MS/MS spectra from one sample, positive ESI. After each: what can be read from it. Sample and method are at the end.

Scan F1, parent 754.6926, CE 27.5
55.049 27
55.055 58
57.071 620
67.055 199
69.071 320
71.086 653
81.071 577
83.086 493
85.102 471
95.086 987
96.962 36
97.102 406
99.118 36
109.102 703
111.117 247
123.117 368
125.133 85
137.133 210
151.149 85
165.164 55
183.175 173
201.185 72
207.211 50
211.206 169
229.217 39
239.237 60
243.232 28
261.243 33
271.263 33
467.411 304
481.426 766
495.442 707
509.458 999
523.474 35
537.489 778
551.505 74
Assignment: [M+NH4]+ of TG 43:0, C46H88O6 (rule-based lipid annotation). RT 18.7 min.
Fragment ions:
- m/z 551.505 C35H67O4+
- m/z 537.489 C34H65O4+
- m/z 509.458 C32H61O4+
- m/z 495.442 C31H59O4+
- m/z 481.426 C30H57O4+
- m/z 467.411 C29H55O4+
- m/z 239.237 C16H31O+
- m/z 211.206 C14H27O+
- m/z 207.211 C15H27+
- m/z 201.185 C12H25O2+
- m/z 183.175 C12H23O+
- m/z 165.164 C12H21+
- m/z 151.149 C11H19+
- m/z 125.133 C9H17+
- m/z 111.117 C8H15+
- m/z 109.102 C8H13+
- m/z 97.102 C7H13+
- m/z 95.086 C7H11+
- m/z 85.102 C6H13+
- m/z 83.086 C6H11+
- m/z 81.071 C6H9+
- m/z 71.086 C5H11+
- m/z 69.071 C5H9+
- m/z 67.055 C5H7+
- m/z 57.071 C4H9+
- m/z 55.055 C4H7+

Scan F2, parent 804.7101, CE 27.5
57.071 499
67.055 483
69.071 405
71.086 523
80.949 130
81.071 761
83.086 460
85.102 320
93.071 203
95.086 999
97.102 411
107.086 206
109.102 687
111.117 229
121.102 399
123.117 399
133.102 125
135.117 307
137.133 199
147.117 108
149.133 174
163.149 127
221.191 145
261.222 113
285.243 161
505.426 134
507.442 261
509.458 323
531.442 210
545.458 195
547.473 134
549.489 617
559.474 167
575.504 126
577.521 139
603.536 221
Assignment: Level 3: TG 47:3 | C50H90O6 | [M+NH4]+. RT 18.6 min.
Fragment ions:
- m/z 577.521 C37H69O4+
- m/z 559.474 C36H63O4+
- m/z 549.489 C35H65O4+
- m/z 545.458 C35H61O4+
- m/z 531.442 C34H59O4+
- m/z 509.458 C32H61O4+
- m/z 507.442 C32H59O4+
- m/z 285.243 C17H33O3+
- m/z 261.222 C18H29O+
- m/z 221.191 C15H25O+
- m/z 163.149 C12H19+
- m/z 147.117 C11H15+
- m/z 133.102 C10H13+
- m/z 111.117 C8H15+
- m/z 109.102 C8H13+
- m/z 107.086 C8H11+
- m/z 97.102 C7H13+
- m/z 95.086 C7H11+
- m/z 93.071 C7H9+
- m/z 85.102 C6H13+
- m/z 83.086 C6H11+
- m/z 81.071 C6H9+
- m/z 71.086 C5H11+
- m/z 69.071 C5H9+
- m/z 67.055 C5H7+
- m/z 57.071 C4H9+

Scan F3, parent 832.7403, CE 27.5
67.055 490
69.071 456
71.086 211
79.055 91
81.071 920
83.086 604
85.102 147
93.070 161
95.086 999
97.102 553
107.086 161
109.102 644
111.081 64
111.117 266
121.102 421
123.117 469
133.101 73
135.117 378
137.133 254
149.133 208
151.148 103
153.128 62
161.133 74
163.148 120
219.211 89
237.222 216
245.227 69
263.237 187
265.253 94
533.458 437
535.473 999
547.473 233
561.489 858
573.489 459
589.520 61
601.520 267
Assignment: Lipid: TG 49:3 (C52H94O6, [M+NH4]+). Only the total of carbons and double bonds is known. RT 18.7 min.
Fragment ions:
- m/z 589.520 C38H69O4+
- m/z 573.489 C37H65O4+
- m/z 561.489 C36H65O4+
- m/z 547.473 C35H63O4+
- m/z 535.473 C34H63O4+
- m/z 533.458 C34H61O4+
- m/z 265.253 C18H33O+
- m/z 263.237 C18H31O+
- m/z 245.227 C18H29+
- m/z 237.222 C16H29O+
- m/z 219.211 C16H27+
- m/z 163.148 C12H19+
- m/z 161.133 C12H17+
- m/z 153.128 C10H17O+
- m/z 151.148 C11H19+
- m/z 133.101 C10H13+
- m/z 111.117 C8H15+
- m/z 111.081 C7H11O+
- m/z 109.102 C8H13+
- m/z 107.086 C8H11+
- m/z 97.102 C7H13+
- m/z 95.086 C7H11+
- m/z 93.070 C7H9+
- m/z 85.102 C6H13+
- m/z 83.086 C6H11+
- m/z 81.071 C6H9+
- m/z 79.055 C6H7+
- m/z 71.086 C5H11+
- m/z 69.071 C5H9+
- m/z 67.055 C5H7+

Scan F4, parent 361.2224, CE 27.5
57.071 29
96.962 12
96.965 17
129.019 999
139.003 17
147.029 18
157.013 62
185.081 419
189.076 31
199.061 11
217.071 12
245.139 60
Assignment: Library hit: Tributyl citrate; C18H32O7; [M+H]+; CCCCOC(=O)CC(O)(CC(=O)OCCCC)C(=O)OCCCC. RT 18.6 min.
Fragment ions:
- m/z 185.081 C9H13O4+
- m/z 157.013 C6H5O5+
- m/z 129.019 C5H5O4+
- m/z 57.071 C4H9+ (*CCCC)

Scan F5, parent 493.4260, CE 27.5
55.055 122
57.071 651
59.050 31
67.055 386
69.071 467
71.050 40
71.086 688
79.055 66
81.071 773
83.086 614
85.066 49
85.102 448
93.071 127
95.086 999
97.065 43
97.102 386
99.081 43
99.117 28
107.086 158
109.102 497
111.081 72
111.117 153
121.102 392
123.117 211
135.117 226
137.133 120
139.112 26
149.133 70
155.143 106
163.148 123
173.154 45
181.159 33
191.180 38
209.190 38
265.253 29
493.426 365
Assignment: Ion formula C31H57O4+; adduct and structure open. Possibly formed in the source. Confidence 1.00. RT 18.7 min.
Fragment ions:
- m/z 493.426 C31H57O4+ precursor
- m/z 173.154 C10H21O2+
- m/z 163.148 C12H19+
- m/z 155.143 C10H19O+
- m/z 111.117 C8H15+
- m/z 111.081 C7H11O+
- m/z 109.102 C8H13+
- m/z 107.086 C8H11+
- m/z 99.081 C6H11O+
- m/z 97.102 C7H13+
- m/z 97.065 C6H9O+
- m/z 95.086 C7H11+
- m/z 93.071 C7H9+
- m/z 85.102 C6H13+
- m/z 85.066 C5H9O+
- m/z 83.086 C6H11+
- m/z 81.071 C6H9+
- m/z 79.055 C6H7+
- m/z 71.086 C5H11+
- m/z 71.050 C4H7O+
- m/z 69.071 C5H9+
- m/z 67.055 C5H7+
- m/z 57.071 C4H9+
- m/z 55.055 C4H7+

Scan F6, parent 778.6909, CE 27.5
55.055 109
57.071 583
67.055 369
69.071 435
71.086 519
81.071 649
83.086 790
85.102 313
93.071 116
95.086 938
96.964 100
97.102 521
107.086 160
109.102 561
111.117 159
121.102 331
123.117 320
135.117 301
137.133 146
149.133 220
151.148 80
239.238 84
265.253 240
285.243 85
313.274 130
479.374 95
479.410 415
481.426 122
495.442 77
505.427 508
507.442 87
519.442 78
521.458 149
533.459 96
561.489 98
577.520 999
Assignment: Level 3: TG 45:2 | C48H88O6 | [M+NH4]+. RT 18.5 min.
Fragment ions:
- m/z 577.520 C37H69O4+
- m/z 561.489 C36H65O4+
- m/z 533.459 C34H61O4+
- m/z 521.458 C33H61O4+
- m/z 519.442 C33H59O4+
- m/z 505.427 C32H57O4+
- m/z 495.442 C31H59O4+
- m/z 481.426 C30H57O4+
- m/z 479.374 C29H51O5+
- m/z 285.243 C17H33O3+
- m/z 265.253 C18H33O+
- m/z 239.238 C16H31O+
- m/z 151.148 C11H19+
- m/z 111.117 C8H15+
- m/z 109.102 C8H13+
- m/z 107.086 C8H11+
- m/z 97.102 C7H13+
- m/z 95.086 C7H11+
- m/z 93.071 C7H9+
- m/z 85.102 C6H13+
- m/z 83.086 C6H11+
- m/z 81.071 C6H9+
- m/z 71.086 C5H11+
- m/z 69.071 C5H9+
- m/z 67.055 C5H7+
- m/z 57.071 C4H9+
- m/z 55.055 C4H7+

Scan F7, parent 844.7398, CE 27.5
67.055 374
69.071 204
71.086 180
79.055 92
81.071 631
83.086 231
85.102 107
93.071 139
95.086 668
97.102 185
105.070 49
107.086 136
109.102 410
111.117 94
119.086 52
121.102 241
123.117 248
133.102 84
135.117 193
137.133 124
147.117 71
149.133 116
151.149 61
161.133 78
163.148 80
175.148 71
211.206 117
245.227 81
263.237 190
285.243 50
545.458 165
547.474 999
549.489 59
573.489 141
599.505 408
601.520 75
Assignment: [M+NH4]+ of TG 50:4, C53H94O6 (rule-based lipid annotation). RT 18.6 min.
Fragment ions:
- m/z 601.520 C39H69O4+
- m/z 599.505 C39H67O4+
- m/z 549.489 C35H65O4+
- m/z 547.474 C35H63O4+
- m/z 545.458 C35H61O4+
- m/z 263.237 C18H31O+
- m/z 245.227 C18H29+
- m/z 211.206 C14H27O+
- m/z 175.148 C13H19+
- m/z 163.148 C12H19+
- m/z 161.133 C12H17+
- m/z 151.149 C11H19+
- m/z 147.117 C11H15+
- m/z 133.102 C10H13+
- m/z 119.086 C9H11+
- m/z 111.117 C8H15+
- m/z 109.102 C8H13+
- m/z 107.086 C8H11+
- m/z 105.070 C8H9+
- m/z 97.102 C7H13+
- m/z 95.086 C7H11+
- m/z 93.071 C7H9+
- m/z 85.102 C6H13+
- m/z 83.086 C6H11+
- m/z 81.071 C6H9+
- m/z 79.055 C6H7+
- m/z 71.086 C5H11+
- m/z 69.071 C5H9+
- m/z 67.055 C5H7+

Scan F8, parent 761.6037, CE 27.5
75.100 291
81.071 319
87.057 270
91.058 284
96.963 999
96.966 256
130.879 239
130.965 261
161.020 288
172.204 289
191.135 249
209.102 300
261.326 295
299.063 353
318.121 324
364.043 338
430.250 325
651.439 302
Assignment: Not annotated. RT 18.6 min.

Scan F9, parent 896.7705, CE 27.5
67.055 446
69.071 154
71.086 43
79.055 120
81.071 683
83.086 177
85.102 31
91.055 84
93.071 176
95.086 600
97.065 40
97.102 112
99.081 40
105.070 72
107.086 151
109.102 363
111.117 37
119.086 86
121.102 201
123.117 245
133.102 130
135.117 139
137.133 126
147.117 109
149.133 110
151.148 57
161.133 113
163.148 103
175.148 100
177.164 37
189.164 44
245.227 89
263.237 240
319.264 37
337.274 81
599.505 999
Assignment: Lipid: TG 54:6 (C57H98O6, [M+NH4]+). RT 18.5 min.
Fragment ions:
- m/z 599.505 C39H67O4+
- m/z 263.237 C18H31O+
- m/z 245.227 C18H29+
- m/z 189.164 C14H21+
- m/z 175.148 C13H19+
- m/z 163.148 C12H19+
- m/z 161.133 C12H17+
- m/z 151.148 C11H19+
- m/z 147.117 C11H15+
- m/z 133.102 C10H13+
- m/z 119.086 C9H11+
- m/z 109.102 C8H13+
- m/z 107.086 C8H11+
- m/z 105.070 C8H9+
- m/z 99.081 C6H11O+
- m/z 97.102 C7H13+
- m/z 97.065 C6H9O+
- m/z 95.086 C7H11+
- m/z 93.071 C7H9+
- m/z 91.055 C7H7+
- m/z 83.086 C6H11+
- m/z 81.071 C6H9+
- m/z 79.055 C6H7+
- m/z 71.086 C5H11+
- m/z 69.071 C5H9+
- m/z 67.055 C5H7+

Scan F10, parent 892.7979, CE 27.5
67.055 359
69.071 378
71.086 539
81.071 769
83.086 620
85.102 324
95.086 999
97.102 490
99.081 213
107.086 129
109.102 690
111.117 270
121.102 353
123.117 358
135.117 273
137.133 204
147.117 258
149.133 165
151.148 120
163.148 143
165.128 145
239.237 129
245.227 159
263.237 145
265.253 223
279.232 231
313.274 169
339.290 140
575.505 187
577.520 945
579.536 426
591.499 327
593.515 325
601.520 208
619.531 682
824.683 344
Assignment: Ion formula C55H106NO7+; adduct and structure open. Confidence 0.94. RT 18.6 min.
Fragment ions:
- m/z 579.536 C37H71O4+
- m/z 577.520 C37H69O4+
- m/z 575.505 C37H67O4+
- m/z 263.237 C18H31O+
- m/z 245.227 C18H29+
- m/z 239.237 C16H31O+
- m/z 165.128 C11H17O+
- m/z 163.148 C12H19+
- m/z 151.148 C11H19+
- m/z 147.117 C11H15+
- m/z 111.117 C8H15+
- m/z 109.102 C8H13+
- m/z 107.086 C8H11+
- m/z 99.081 C6H11O+
- m/z 97.102 C7H13+
- m/z 95.086 C7H11+
- m/z 85.102 C6H13+
- m/z 83.086 C6H11+
- m/z 81.071 C6H9+
- m/z 71.086 C5H11+
- m/z 69.071 C5H9+
- m/z 67.055 C5H7+

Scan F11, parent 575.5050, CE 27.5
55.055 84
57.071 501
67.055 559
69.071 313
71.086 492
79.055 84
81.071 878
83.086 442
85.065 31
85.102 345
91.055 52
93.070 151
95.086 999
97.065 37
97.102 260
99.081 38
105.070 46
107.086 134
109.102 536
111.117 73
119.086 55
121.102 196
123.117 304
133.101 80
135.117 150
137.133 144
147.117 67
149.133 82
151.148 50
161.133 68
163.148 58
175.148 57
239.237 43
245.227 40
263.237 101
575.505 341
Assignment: Ion formula C37H67O4+; adduct and structure open. Confidence 1.00. RT 18.6 min.
Fragment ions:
- m/z 575.505 C37H67O4+ precursor
- m/z 245.227 C18H29+
- m/z 239.237 C16H31O+
- m/z 175.148 C13H19+
- m/z 163.148 C12H19+
- m/z 161.133 C12H17+
- m/z 151.148 C11H19+
- m/z 147.117 C11H15+
- m/z 133.101 C10H13+
- m/z 119.086 C9H11+
- m/z 111.117 C8H15+
- m/z 109.102 C8H13+
- m/z 107.086 C8H11+
- m/z 105.070 C8H9+
- m/z 97.102 C7H13+
- m/z 95.086 C7H11+
- m/z 93.070 C7H9+
- m/z 91.055 C7H7+
- m/z 85.102 C6H13+
- m/z 83.086 C6H11+
- m/z 81.071 C6H9+
- m/z 79.055 C6H7+
- m/z 71.086 C5H11+
- m/z 69.071 C5H9+
- m/z 67.055 C5H7+
- m/z 57.071 C4H9+
- m/z 55.055 C4H7+

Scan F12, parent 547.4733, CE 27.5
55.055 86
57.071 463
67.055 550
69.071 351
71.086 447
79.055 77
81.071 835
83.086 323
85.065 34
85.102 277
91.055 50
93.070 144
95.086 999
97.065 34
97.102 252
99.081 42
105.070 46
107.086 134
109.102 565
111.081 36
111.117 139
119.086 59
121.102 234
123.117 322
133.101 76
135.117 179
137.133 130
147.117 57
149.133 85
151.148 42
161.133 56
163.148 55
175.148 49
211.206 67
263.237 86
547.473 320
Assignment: Ion formula C35H63O4+; adduct and structure open. Confidence 0.99. RT 18.7 min.
Fragment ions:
- m/z 547.473 C35H63O4+ precursor
- m/z 211.206 C14H27O+
- m/z 175.148 C13H19+
- m/z 163.148 C12H19+
- m/z 161.133 C12H17+
- m/z 151.148 C11H19+
- m/z 147.117 C11H15+
- m/z 133.101 C10H13+
- m/z 119.086 C9H11+
- m/z 111.117 C8H15+
- m/z 109.102 C8H13+
- m/z 107.086 C8H11+
- m/z 105.070 C8H9+
- m/z 99.081 C6H11O+
- m/z 97.102 C7H13+
- m/z 95.086 C7H11+
- m/z 93.070 C7H9+
- m/z 91.055 C7H7+
- m/z 85.102 C6H13+
- m/z 83.086 C6H11+
- m/z 81.071 C6H9+
- m/z 79.055 C6H7+
- m/z 71.086 C5H11+
- m/z 69.071 C5H9+
- m/z 67.055 C5H7+
- m/z 57.071 C4H9+
- m/z 55.055 C4H7+

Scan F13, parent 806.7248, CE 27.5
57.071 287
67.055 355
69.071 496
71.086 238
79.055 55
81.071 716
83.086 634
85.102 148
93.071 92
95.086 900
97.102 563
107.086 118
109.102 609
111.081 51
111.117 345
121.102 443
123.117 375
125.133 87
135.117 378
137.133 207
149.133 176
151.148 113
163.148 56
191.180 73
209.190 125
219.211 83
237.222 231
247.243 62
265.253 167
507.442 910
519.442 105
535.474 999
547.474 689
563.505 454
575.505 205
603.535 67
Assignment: triacylglycerol; TG 47:2; C50H92O6; [M+NH4]+. Only the total of carbons and double bonds is known. RT 18.6 min.
Fragment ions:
- m/z 575.505 C37H67O4+
- m/z 563.505 C36H67O4+
- m/z 547.474 C35H63O4+
- m/z 535.474 C34H63O4+
- m/z 519.442 C33H59O4+
- m/z 507.442 C32H59O4+
- m/z 265.253 C18H33O+
- m/z 247.243 C18H31+
- m/z 237.222 C16H29O+
- m/z 219.211 C16H27+
- m/z 209.190 C14H25O+
- m/z 191.180 C14H23+
- m/z 163.148 C12H19+
- m/z 151.148 C11H19+
- m/z 125.133 C9H17+
- m/z 111.117 C8H15+
- m/z 111.081 C7H11O+
- m/z 109.102 C8H13+
- m/z 107.086 C8H11+
- m/z 97.102 C7H13+
- m/z 95.086 C7H11+
- m/z 93.071 C7H9+
- m/z 85.102 C6H13+
- m/z 83.086 C6H11+
- m/z 81.071 C6H9+
- m/z 79.055 C6H7+
- m/z 71.086 C5H11+
- m/z 69.071 C5H9+
- m/z 67.055 C5H7+
- m/z 57.071 C4H9+

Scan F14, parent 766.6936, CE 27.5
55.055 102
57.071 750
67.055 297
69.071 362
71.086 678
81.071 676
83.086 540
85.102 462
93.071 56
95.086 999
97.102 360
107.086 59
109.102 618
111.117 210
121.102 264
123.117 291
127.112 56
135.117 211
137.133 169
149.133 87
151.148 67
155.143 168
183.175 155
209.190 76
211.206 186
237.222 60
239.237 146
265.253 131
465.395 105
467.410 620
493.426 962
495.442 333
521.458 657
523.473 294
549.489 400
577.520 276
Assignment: triacylglycerol; TG 44:1; C47H88O6; [M+NH4]+. RT 18.7 min.
Fragment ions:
- m/z 523.473 C33H63O4+
- m/z 521.458 C33H61O4+
- m/z 495.442 C31H59O4+
- m/z 493.426 C31H57O4+
- m/z 467.410 C29H55O4+
- m/z 465.395 C29H53O4+
- m/z 239.237 C16H31O+
- m/z 237.222 C16H29O+
- m/z 211.206 C14H27O+
- m/z 209.190 C14H25O+
- m/z 183.175 C12H23O+
- m/z 155.143 C10H19O+
- m/z 151.148 C11H19+
- m/z 127.112 C8H15O+
- m/z 111.117 C8H15+
- m/z 109.102 C8H13+
- m/z 107.086 C8H11+
- m/z 97.102 C7H13+
- m/z 95.086 C7H11+
- m/z 93.071 C7H9+
- m/z 85.102 C6H13+
- m/z 83.086 C6H11+
- m/z 81.071 C6H9+
- m/z 71.086 C5H11+
- m/z 69.071 C5H9+
- m/z 67.055 C5H7+
- m/z 57.071 C4H9+
- m/z 55.055 C4H7+

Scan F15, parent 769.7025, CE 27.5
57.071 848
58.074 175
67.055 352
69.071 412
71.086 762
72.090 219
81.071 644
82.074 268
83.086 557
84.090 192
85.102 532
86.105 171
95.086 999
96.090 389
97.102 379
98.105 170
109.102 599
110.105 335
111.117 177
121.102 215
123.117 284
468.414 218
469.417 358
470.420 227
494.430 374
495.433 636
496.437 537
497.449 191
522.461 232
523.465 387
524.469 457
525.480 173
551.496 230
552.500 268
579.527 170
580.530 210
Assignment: Ion formula C46H93N2O6+; adduct and structure open. This ion alone may not settle the call. Confidence 0.93. RT 18.7 min.
Fragment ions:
- m/z 524.469 C32H62NO4+
- m/z 496.437 C30H58NO4+
- m/z 111.117 C8H15+
- m/z 109.102 C8H13+
- m/z 97.102 C7H13+
- m/z 95.086 C7H11+
- m/z 85.102 C6H13+
- m/z 83.086 C6H11+
- m/z 81.071 C6H9+
- m/z 71.086 C5H11+
- m/z 69.071 C5H9+
- m/z 67.055 C5H7+
- m/z 57.071 C4H9+

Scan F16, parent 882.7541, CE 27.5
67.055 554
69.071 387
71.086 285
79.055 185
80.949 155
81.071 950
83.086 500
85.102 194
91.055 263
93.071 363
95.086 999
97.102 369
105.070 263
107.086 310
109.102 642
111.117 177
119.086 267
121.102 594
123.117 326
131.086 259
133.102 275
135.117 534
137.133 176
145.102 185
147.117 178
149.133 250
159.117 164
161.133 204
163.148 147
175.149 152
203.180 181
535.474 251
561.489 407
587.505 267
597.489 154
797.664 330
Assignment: Level 3: TG 53:6 | C56H96O6 | [M+NH4]+. Only the total of carbons and double bonds is known. RT 18.6 min.
Fragment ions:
- m/z 587.505 C38H67O4+
- m/z 561.489 C36H65O4+
- m/z 535.474 C34H63O4+
- m/z 203.180 C15H23+
- m/z 175.149 C13H19+
- m/z 163.148 C12H19+
- m/z 161.133 C12H17+
- m/z 159.117 C12H15+
- m/z 147.117 C11H15+
- m/z 145.102 C11H13+
- m/z 133.102 C10H13+
- m/z 131.086 C10H11+
- m/z 119.086 C9H11+
- m/z 111.117 C8H15+
- m/z 109.102 C8H13+
- m/z 107.086 C8H11+
- m/z 105.070 C8H9+
- m/z 97.102 C7H13+
- m/z 95.086 C7H11+
- m/z 93.071 C7H9+
- m/z 91.055 C7H7+
- m/z 85.102 C6H13+
- m/z 83.086 C6H11+
- m/z 81.071 C6H9+
- m/z 79.055 C6H7+
- m/z 71.086 C5H11+
- m/z 69.071 C5H9+
- m/z 67.055 C5H7+

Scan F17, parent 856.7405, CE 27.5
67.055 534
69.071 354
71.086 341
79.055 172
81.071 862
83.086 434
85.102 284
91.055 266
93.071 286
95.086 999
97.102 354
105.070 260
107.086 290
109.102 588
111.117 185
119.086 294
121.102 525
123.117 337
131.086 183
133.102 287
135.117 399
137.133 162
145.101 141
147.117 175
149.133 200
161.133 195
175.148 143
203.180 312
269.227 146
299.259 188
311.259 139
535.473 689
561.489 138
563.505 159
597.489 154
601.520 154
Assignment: Tentative composition C54H98NO6+. RT 18.7 min.
Fragment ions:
- m/z 597.489 C39H65O4+
- m/z 563.505 C36H67O4+
- m/z 561.489 C36H65O4+
- m/z 535.473 C34H63O4+
- m/z 269.227 C20H29+
- m/z 203.180 C15H23+
- m/z 175.148 C13H19+
- m/z 161.133 C12H17+
- m/z 147.117 C11H15+
- m/z 145.101 C11H13+
- m/z 133.102 C10H13+
- m/z 131.086 C10H11+
- m/z 119.086 C9H11+
- m/z 111.117 C8H15+
- m/z 109.102 C8H13+
- m/z 107.086 C8H11+
- m/z 105.070 C8H9+
- m/z 97.102 C7H13+
- m/z 95.086 C7H11+
- m/z 93.071 C7H9+
- m/z 91.055 C7H7+
- m/z 85.102 C6H13+
- m/z 83.086 C6H11+
- m/z 81.071 C6H9+
- m/z 79.055 C6H7+
- m/z 71.086 C5H11+
- m/z 69.071 C5H9+
- m/z 67.055 C5H7+

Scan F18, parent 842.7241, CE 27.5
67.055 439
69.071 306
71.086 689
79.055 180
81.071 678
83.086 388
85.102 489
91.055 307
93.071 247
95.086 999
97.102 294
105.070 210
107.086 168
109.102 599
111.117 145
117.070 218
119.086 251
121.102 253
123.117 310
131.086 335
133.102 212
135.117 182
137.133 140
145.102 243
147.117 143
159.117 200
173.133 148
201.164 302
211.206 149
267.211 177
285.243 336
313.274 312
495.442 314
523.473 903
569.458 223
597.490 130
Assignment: triacylglycerol; TG 50:5; C53H92O6; [M+NH4]+. RT 18.6 min.
Fragment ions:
- m/z 597.490 C39H65O4+
- m/z 523.473 C33H63O4+
- m/z 495.442 C31H59O4+
- m/z 285.243 C17H33O3+
- m/z 267.211 C20H27+
- m/z 211.206 C14H27O+
- m/z 201.164 C15H21+
- m/z 173.133 C13H17+
- m/z 159.117 C12H15+
- m/z 147.117 C11H15+
- m/z 145.102 C11H13+
- m/z 133.102 C10H13+
- m/z 131.086 C10H11+
- m/z 119.086 C9H11+
- m/z 117.070 C9H9+
- m/z 111.117 C8H15+
- m/z 109.102 C8H13+
- m/z 107.086 C8H11+
- m/z 105.070 C8H9+
- m/z 97.102 C7H13+
- m/z 95.086 C7H11+
- m/z 93.071 C7H9+
- m/z 91.055 C7H7+
- m/z 85.102 C6H13+
- m/z 83.086 C6H11+
- m/z 81.071 C6H9+
- m/z 79.055 C6H7+
- m/z 71.086 C5H11+
- m/z 69.071 C5H9+
- m/z 67.055 C5H7+

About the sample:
Organism or sample type: Homo sapiens
Mass spectrometer: Thermo Q Exactive Orbitrap
Material: adipose tissue
Extract: hexane phase (neutral lipids)
Clinical group: healthy
Run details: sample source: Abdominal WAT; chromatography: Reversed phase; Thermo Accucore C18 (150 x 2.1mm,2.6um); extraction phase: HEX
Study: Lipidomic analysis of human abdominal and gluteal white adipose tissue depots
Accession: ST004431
